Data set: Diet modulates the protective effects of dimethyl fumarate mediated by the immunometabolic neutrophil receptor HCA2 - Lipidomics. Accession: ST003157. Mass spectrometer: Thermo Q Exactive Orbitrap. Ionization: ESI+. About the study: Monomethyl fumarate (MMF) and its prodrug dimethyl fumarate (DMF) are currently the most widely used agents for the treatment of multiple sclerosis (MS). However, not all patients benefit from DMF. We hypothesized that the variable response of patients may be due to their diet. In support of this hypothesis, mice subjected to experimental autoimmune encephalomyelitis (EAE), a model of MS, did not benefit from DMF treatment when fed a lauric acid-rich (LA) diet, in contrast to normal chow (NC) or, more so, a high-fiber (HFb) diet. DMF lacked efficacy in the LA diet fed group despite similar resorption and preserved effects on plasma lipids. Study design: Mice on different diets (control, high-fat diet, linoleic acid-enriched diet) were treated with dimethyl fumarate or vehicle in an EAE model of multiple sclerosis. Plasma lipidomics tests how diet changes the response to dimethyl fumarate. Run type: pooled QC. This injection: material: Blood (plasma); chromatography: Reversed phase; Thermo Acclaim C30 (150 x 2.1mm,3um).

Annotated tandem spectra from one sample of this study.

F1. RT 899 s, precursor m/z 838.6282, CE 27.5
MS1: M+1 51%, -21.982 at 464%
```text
69.0703 <2>
71.0733 <2>
71.0860 <2> [C5H11+]
81.0704 <2> [C6H9+]
83.0861 <2> [C6H11+]
86.0967 <35> [C5H12N+]
87.1002 <3>
90.9528 <1>
91.9499 <5>
95.0859 <3> [C7H11+]
97.1015 <2> [C7H13+]
146.9823 <100> [C2H5NaO4P+]
147.9854 <1>
148.9870 <1>
152.8373 <1>
155.0920 <1>
184.0739 <8>
188.0096 <2>
293.2855 <1> [C20H37O+]
340.3791 <1>
426.8477 <1>
445.7938 <1>
495.2851 <3>
514.9823 <1>
586.8169 <1>
586.9214 <1>
632.3267 <1>
633.5828 <19>
653.6026 <5>
654.6116 <7>
655.5580 <31>
779.5764 <11>
838.6318 <6> [C46H90NNaO8P+ precursor]
```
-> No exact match. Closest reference: PC 34:1 ([M+Na]+ 782.5670), shifted by +56.0626 (+C4H8). (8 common, 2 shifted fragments) Likely C46H90NO8P, observed as [M+Na]+. Reads as C4H8 more (longer chain). The formula is firmer than the structure.

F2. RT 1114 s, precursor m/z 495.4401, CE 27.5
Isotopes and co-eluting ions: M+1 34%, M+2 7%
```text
55.0487 <3>
55.0548 <6> [C4H7+]
57.0704 <100> [C4H9+]
67.0546 <21> [C5H7+]
69.0702 <29> [C5H9+]
71.0858 <99> [C5H11+]
81.0702 <51> [C6H9+]
83.0858 <21> [C6H11+]
85.1015 <62> [C6H13+]
91.9480 <2>
91.9540 <5>
95.0859 <94> [C7H11+]
97.1015 <24> [C7H13+]
99.0812 <2>
99.1173 <5> [C7H15+]
109.1016 <58> [C8H13+]
111.1172 <27> [C8H15+]
123.1172 <31> [C9H15+]
125.1322 <2>
137.1329 <14> [C10H17+]
151.1490 <5> [C11H19+]
183.1755 <6> [C12H23O+]
192.0823 <2>
193.1962 <5> [C14H25+]
211.2063 <44> [C14H27O+]
239.2375 <2>
452.3661 <2>
495.4424 <82> [C31H59O4+ precursor]
```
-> Ion formula C31H59O4+; adduct and structure open. (p = 1.00)
